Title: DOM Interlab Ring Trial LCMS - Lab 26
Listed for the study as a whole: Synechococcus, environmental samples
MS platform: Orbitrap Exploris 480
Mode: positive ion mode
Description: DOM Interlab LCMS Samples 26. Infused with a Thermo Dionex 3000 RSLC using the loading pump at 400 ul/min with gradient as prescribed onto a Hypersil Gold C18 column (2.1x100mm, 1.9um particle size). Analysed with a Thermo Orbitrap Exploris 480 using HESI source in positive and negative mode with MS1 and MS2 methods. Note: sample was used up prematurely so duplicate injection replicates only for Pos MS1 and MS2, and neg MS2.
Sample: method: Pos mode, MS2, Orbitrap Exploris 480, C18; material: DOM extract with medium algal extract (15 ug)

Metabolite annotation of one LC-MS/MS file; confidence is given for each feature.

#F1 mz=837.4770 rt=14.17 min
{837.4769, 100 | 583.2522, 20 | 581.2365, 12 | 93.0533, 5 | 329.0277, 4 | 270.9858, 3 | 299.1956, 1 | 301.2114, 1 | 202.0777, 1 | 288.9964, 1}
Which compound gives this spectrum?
No confident match or formula.

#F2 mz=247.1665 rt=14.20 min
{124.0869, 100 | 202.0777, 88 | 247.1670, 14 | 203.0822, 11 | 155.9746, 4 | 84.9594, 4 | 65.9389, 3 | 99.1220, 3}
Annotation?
Unassigned.

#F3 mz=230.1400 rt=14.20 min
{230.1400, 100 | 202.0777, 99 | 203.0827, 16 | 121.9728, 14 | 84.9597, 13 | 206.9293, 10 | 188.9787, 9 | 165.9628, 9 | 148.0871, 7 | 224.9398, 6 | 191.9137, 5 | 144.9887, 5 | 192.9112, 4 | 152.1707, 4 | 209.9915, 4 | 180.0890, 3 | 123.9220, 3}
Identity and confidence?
Unassigned.

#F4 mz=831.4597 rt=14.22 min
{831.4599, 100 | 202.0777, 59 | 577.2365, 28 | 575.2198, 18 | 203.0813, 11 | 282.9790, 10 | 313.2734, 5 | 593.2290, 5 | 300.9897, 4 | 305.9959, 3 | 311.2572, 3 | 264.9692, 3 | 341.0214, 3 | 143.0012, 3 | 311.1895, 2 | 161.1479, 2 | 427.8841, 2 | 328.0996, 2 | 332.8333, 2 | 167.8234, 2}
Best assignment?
Unknown.

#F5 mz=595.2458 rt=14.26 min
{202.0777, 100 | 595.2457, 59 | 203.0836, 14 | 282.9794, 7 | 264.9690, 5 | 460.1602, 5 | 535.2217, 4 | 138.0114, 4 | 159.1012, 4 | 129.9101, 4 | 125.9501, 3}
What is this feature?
No annotation.

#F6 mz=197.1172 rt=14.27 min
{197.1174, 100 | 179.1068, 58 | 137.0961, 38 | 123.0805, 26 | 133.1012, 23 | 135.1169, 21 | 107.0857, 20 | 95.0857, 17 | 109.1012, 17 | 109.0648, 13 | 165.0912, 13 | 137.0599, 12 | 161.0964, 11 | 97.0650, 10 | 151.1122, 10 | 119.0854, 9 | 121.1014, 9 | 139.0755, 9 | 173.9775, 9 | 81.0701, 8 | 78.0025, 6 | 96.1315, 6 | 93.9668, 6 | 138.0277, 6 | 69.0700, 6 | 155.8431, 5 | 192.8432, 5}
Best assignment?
Ion formula C11H17O3+; adduct and structure open. Estimated probability 1.00.

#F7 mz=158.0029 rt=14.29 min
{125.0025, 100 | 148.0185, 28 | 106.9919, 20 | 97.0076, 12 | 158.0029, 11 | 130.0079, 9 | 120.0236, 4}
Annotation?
No confident match or formula.

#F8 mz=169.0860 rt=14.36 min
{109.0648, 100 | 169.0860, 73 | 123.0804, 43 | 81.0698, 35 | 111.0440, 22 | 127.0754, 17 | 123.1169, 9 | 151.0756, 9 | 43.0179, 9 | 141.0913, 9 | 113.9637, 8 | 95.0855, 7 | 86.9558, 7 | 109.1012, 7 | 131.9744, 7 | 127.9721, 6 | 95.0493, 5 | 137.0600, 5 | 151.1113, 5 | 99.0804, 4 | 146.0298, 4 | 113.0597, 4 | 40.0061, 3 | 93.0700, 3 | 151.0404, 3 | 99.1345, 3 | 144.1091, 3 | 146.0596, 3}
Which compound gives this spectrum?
Ion C9H13O3+, likely [M+H]+ of C9H12O3; structure open. Estimated probability 0.82.
Structure candidates for C9H12O3 [M+H]+, most likely first: 3-methyl-2-(3-oxobutyl)-2H-furan-5-one, CC(=O)CCC1OC(=O)C=C1C, p=0.27 | 3,5-dimethyl-5-(2-oxopropyl)furan-2-one, CC(=O)CC1(C)C=C(C)C(=O)O1, p=0.14 | CC(=O)CCC1=C(C)COC1=O (in silico), p=0.05 | other, p=0.54

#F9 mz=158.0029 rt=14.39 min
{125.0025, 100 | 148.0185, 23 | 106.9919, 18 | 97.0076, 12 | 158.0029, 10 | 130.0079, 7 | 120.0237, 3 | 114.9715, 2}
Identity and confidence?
Not annotated.

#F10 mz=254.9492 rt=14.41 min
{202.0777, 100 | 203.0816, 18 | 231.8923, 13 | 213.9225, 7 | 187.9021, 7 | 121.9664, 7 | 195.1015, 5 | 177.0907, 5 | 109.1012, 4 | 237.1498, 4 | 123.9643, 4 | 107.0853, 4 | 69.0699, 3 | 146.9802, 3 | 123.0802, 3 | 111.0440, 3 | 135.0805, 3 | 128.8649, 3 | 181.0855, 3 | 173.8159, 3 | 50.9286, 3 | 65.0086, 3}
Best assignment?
Not annotated.

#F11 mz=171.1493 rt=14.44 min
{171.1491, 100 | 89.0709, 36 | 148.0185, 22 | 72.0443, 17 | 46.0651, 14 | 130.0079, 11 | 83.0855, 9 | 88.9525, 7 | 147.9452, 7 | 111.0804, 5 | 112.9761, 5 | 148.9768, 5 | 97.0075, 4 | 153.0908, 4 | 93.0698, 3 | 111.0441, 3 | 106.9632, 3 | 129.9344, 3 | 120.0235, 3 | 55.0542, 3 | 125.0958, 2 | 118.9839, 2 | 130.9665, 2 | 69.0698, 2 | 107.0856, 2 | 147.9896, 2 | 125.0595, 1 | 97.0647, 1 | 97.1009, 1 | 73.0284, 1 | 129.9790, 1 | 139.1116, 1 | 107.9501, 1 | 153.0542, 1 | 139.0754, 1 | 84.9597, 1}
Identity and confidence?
Ion C9H19N2O+, likely [M+H]+ of C9H18N2O; structure open. Estimated probability 0.96.
Structure candidates for C9H18N2O [M+H]+, most likely first: 3-Cyclohexyl-1,1-dimethylurea, CN(C)C(=O)NC1CCCCC1, p=0.44 | other, p=0.56

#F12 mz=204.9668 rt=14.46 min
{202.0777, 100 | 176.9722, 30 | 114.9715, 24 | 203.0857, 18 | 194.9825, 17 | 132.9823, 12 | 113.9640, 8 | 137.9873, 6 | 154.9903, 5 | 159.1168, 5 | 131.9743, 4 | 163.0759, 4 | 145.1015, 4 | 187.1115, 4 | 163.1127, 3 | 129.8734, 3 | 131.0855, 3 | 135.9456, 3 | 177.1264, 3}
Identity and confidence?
Not annotated.

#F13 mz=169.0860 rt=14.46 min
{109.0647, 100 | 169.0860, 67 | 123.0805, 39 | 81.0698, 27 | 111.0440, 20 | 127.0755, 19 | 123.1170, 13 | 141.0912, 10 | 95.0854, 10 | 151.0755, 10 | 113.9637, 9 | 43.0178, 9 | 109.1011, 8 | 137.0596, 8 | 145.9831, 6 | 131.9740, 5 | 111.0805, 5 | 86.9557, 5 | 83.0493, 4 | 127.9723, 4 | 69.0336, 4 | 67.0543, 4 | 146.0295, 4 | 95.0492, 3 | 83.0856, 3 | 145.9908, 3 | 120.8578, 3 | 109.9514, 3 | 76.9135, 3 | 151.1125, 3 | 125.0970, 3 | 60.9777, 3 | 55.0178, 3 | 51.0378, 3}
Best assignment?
Ion C9H13O3+, likely [M+H]+ of C9H12O3; structure open. Estimated probability 0.80.
Structure candidates for C9H12O3 [M+H]+, most likely first: 3-methyl-2-(3-oxobutyl)-2H-furan-5-one, CC(=O)CCC1OC(=O)C=C1C, p=0.27 | 3,5-dimethyl-5-(2-oxopropyl)furan-2-one, CC(=O)CC1(C)C=C(C)C(=O)O1, p=0.14 | CC(=O)CCC1=C(C)COC1=O (in silico), p=0.05 | other, p=0.54

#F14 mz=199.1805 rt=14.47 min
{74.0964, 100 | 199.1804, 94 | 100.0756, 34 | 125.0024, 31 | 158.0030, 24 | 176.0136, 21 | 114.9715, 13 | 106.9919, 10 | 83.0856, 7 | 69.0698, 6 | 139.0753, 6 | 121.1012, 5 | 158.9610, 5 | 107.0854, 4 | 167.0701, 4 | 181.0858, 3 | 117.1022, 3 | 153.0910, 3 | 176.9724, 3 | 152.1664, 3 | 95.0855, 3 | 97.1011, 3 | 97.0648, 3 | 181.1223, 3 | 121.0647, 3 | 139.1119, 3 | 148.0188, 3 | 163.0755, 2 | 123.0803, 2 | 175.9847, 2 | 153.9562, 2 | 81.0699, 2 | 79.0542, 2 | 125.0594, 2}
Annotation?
Ion C11H23N2O+, likely [M+H]+ of C11H22N2O; structure open. Class: Organic carbonic acids and derivatives. Estimated probability 0.95.
Structure candidates for C11H22N2O [M+H]+, most likely first: 3-cyclohexyl-1,1-diethylurea, CCN(CC)C(=O)NC1CCCCC1, p=0.31 | other, p=0.69

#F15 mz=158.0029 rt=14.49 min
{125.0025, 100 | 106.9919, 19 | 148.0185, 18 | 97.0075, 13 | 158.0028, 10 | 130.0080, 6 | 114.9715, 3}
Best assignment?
No confident match or formula.

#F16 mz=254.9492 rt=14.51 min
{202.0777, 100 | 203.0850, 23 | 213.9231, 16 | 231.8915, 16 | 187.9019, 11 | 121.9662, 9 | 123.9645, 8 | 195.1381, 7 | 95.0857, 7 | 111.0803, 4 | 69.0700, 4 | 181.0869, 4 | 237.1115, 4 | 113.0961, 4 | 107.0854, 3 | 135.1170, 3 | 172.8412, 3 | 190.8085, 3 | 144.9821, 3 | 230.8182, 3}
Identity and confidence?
Unknown.

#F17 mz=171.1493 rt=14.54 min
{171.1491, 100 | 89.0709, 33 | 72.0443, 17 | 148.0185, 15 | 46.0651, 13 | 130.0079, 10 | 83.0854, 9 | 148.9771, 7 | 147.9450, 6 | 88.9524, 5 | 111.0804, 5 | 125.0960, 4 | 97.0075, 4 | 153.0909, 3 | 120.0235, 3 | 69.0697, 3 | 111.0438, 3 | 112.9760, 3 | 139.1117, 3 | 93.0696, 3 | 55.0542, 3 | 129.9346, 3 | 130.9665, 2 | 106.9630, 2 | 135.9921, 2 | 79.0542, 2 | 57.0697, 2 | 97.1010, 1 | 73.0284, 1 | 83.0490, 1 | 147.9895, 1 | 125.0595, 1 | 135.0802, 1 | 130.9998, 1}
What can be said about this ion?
Ion C9H19N2O+, likely [M+H]+ of C9H18N2O; structure open. Estimated probability 0.96.
Structure candidates for C9H18N2O [M+H]+, most likely first: 3-Cyclohexyl-1,1-dimethylurea, CN(C)C(=O)NC1CCCCC1, p=0.44 | other, p=0.56

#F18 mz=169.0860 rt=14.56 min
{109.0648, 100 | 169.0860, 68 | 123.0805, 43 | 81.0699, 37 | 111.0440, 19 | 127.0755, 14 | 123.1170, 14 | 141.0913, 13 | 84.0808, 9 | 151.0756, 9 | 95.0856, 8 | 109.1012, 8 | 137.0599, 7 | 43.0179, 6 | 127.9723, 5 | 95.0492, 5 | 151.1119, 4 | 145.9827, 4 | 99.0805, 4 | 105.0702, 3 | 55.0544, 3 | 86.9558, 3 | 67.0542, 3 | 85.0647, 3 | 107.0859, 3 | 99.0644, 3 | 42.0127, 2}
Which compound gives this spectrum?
Ion C9H13O3+, likely [M+H]+ of C9H12O3; structure open. Estimated probability 0.82.
Structure candidates for C9H12O3 [M+H]+, most likely first: 3-methyl-2-(3-oxobutyl)-2H-furan-5-one, CC(=O)CCC1OC(=O)C=C1C, p=0.27 | 3,5-dimethyl-5-(2-oxopropyl)furan-2-one, CC(=O)CC1(C)C=C(C)C(=O)O1, p=0.14 | CC(=O)CCC1=C(C)COC1=O (in silico), p=0.05 | other, p=0.54
